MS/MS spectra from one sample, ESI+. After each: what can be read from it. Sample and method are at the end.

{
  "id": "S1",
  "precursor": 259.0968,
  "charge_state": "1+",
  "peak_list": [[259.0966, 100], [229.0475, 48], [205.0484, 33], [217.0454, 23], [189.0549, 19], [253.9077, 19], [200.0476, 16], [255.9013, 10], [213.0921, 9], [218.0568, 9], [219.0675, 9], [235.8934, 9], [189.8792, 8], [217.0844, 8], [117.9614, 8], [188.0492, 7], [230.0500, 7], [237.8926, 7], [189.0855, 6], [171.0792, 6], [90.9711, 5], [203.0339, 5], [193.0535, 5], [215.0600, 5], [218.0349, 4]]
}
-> Main product ions: 229.0475 C13H9O4+, 213.0921 C14H13O2+, 205.0484 C11H9O4+, 189.0549 C11H9O3+. Ion formula C15H15O4+; adduct and structure open. Confidence 0.99. RT = 685 s.
Ranked candidates: Ptaeroxylin, CC1=CCc2c(cc3oc(C)cc(=O)c3c2O)OC1 as [M+H]+: 0.18; 5-hydroxy-2,2,8-trimethylpyrano[2,3-f]chromen-10-one, Cc1cc(=O)c2c3c(c(O)cc2o1)C=CC(C)(C)O3 as [M+H]+: 0.05; CC(=CCc1c(O)cc(O)c2c(=O)cc(C)oc12)CO as [M+H-H2O]+: 0.04; CC1=CCc2c(cc(O)c3c(=O)cc(C)oc23)OC1 as [M+H]+: 0.04; not listed: 0.69

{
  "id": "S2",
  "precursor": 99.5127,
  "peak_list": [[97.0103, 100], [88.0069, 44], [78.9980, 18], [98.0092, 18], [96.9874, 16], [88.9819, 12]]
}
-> Unassigned. RT = 741 s

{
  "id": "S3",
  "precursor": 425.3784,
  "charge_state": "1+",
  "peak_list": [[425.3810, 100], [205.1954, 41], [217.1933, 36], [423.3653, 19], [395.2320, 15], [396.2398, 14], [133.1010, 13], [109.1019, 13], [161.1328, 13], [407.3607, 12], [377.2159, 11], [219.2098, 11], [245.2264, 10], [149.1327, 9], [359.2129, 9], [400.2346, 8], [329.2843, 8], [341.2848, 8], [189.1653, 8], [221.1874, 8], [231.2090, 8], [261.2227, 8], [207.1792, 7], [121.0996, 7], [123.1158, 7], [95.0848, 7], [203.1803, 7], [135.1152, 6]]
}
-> Fragment formulas: 217.1933 C16H25+, 205.1954 C15H25+. Ion formula C30H49O+; adduct and structure open. Confidence 0.99. RT = 662 s.
Ranked candidates: Urs-12-en-3-one, CC1CCC2(C)CCC3(C)C(=CCC4C5(C)CCC(=O)C(C)(C)C5CCC43C)C2C1C as [M+H]+: 0.05; Olean-12-en-3-one, CC1(C)CCC2(C)CCC3(C)C(=CCC4C5(C)CCC(=O)C(C)(C)C5CCC43C)C2C1 as [M+H]+: 0.04; Protopanaxadiol, CC(C)=CCCC(C)(O)C1CCC2(C)C1C(O)CC1C3(C)CCC(O)C(C)(C)C3CCC12C as [M+H-2H2O]+: 0.04; not listed: 0.87

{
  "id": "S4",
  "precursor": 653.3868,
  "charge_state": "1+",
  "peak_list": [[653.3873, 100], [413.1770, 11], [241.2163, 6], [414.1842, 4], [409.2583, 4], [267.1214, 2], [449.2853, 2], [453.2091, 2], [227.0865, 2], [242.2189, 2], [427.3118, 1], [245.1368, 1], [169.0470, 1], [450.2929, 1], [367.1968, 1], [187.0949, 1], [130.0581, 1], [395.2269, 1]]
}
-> Fragment formulas: 453.2091 C21H34NaO9+, 241.2163 C15H29O2+, 227.0865 C18H11+, 169.0470 C6H10NaO4+. Likely formula C33H58O11 ([M+Na]+, ion C33H58NaO11+). Class: Carboxylic acids and derivatives. Confidence 0.91. RT = 603 s

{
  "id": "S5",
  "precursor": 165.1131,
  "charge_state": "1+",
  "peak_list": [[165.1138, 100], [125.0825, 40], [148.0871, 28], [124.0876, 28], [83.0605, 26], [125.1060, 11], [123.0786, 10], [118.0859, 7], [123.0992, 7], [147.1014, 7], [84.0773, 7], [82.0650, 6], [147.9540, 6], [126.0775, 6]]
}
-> Fragments: 148.0871 C8H10N3+, 125.0825 C5H9N4+. Ion formula C8H13N4+; adduct and structure open. Confidence 1.00. RT = 877 s

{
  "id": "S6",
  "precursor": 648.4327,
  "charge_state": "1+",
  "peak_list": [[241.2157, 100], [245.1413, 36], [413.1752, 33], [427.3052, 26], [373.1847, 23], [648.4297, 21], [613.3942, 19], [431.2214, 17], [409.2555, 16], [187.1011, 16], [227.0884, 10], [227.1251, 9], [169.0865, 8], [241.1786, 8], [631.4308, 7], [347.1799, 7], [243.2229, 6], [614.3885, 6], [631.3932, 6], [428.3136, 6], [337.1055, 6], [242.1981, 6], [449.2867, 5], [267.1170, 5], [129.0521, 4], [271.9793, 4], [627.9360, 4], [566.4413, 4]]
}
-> Ion formula C33H62NO11+; adduct and structure open. This ion alone may not settle the call. Confidence 0.91. RT = 603 s

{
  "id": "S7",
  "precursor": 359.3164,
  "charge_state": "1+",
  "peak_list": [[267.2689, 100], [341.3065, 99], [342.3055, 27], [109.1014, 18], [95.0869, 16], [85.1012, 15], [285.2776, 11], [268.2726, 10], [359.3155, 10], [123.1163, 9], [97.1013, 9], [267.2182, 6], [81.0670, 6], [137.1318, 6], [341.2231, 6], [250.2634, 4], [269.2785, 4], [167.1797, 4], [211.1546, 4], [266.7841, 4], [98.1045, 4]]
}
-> Ion formula C21H43O4+; adduct and structure open. Confidence 1.00. RT = 625 s

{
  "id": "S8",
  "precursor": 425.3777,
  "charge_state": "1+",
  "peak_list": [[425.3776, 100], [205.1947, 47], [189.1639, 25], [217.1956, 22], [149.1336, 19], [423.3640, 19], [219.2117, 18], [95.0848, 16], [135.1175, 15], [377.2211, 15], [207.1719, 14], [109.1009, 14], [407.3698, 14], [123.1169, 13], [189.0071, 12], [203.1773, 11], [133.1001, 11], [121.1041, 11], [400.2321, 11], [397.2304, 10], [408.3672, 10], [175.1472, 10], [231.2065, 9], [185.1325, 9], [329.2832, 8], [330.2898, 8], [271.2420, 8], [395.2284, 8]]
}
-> Assigned ions: 217.1956 C16H25+, 205.1947 C15H25+, 189.1639 C14H21+. Ion formula C30H49O+; adduct and structure open. Confidence 1.00. RT = 663 s

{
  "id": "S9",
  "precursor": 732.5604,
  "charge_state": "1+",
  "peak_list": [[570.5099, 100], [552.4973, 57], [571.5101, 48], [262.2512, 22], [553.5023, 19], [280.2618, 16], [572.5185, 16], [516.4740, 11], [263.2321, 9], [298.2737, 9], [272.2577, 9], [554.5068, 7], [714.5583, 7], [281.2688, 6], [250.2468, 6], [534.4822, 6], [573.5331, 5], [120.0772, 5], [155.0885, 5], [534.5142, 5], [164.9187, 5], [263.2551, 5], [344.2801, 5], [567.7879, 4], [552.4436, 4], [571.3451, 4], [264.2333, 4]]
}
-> Main product ions: 571.5101 C38H67O3+, 570.5099 C34H68NO5+, 552.4973 C34H66NO4+, 298.2737 C18H36NO2+, 280.2618 C18H34NO+, 262.2512 C18H32N+. Likely formula C40H77NO10 ([M+H]+, ion C40H78NO10+). Confidence 0.95. RT = 676 s

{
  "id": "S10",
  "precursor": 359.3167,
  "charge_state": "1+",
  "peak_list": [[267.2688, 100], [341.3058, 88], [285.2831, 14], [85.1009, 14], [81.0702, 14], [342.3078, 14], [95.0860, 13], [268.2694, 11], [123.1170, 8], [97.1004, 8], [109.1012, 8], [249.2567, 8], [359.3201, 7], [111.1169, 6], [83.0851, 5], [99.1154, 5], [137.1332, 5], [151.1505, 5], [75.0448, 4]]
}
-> Main product ions: 341.3058 C21H41O3+, 267.2688 C18H35O+, 123.1170 C9H15+, 95.0860 C7H11+, 85.1009 C6H13+, 81.0702 C6H9+. Ion formula C21H43O4+; adduct and structure open. Confidence 1.00. RT = 624 s

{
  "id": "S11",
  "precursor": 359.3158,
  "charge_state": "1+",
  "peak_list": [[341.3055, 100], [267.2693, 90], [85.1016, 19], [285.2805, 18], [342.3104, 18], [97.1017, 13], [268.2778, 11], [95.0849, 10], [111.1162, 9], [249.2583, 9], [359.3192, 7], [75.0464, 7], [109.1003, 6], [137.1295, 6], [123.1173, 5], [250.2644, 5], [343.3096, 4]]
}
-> Fragment formulas: 341.3055 C21H41O3+, 267.2693 C18H35O+, 85.1016 C6H13+. Ion formula C21H43O4+; adduct and structure open. Confidence 1.00. RT = 622 s

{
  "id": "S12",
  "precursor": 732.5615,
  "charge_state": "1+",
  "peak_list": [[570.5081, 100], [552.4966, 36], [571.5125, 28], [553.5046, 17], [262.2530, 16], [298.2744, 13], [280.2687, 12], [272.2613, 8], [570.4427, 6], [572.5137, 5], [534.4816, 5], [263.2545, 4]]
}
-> Peaks explained: 570.5081 C34H68NO5+, 552.4966 C34H66NO4+, 262.2530 C18H32N+. Likely formula C40H77NO10 ([M+H]+, ion C40H78NO10+). Class: Sphingolipids. Confidence 0.93. RT = 675 s

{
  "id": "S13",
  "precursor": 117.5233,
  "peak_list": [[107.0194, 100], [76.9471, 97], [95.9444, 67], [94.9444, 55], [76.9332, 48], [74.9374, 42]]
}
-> Unknown. RT = 780 s

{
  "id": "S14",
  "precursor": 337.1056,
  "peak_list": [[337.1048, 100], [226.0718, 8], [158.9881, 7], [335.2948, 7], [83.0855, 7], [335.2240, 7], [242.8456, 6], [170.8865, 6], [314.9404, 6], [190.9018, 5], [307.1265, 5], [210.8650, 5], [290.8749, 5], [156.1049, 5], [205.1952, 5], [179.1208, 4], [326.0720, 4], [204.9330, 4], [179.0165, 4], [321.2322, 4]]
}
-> No confident match or formula. RT = 742 s

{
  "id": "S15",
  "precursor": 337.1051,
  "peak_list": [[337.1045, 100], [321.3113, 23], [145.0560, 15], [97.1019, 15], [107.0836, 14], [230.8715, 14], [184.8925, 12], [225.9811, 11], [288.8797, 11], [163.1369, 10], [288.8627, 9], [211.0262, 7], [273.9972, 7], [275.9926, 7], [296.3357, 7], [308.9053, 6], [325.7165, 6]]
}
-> Unassigned. RT = 688 s

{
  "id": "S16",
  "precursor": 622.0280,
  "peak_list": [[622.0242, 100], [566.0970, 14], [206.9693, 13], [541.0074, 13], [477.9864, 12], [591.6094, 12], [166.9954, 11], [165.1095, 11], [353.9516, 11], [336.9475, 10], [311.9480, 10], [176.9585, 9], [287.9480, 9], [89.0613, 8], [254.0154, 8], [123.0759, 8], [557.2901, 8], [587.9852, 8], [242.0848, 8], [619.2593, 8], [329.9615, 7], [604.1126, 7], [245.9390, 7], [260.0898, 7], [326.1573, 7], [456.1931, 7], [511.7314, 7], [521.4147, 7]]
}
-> Unassigned. RT = 597 s

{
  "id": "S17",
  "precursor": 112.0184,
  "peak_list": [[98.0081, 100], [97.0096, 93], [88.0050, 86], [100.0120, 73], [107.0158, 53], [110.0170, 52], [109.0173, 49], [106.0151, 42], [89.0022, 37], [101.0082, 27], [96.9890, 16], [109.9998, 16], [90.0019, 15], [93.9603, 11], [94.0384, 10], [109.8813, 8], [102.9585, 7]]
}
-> No annotation. RT = 821 s

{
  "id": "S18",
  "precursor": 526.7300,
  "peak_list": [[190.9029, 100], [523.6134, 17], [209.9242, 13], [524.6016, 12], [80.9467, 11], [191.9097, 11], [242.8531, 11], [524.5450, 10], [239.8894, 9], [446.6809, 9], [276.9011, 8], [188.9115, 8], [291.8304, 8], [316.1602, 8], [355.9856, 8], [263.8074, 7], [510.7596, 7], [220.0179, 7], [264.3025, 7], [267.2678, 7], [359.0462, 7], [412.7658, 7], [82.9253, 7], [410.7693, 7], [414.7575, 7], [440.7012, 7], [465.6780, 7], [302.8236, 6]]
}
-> Unassigned. RT = 777 s

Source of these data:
Species: Citrus sinensis
Acquired on: maXis 4G
Preparation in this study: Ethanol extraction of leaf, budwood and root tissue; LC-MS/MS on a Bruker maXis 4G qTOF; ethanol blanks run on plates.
This injection: health: Sick; disease rating: 3.5; strain: Hamlin scion; setting: orchard grove; material: Leaf; extract: ethanol; genotype: rootstock Swingle
Study: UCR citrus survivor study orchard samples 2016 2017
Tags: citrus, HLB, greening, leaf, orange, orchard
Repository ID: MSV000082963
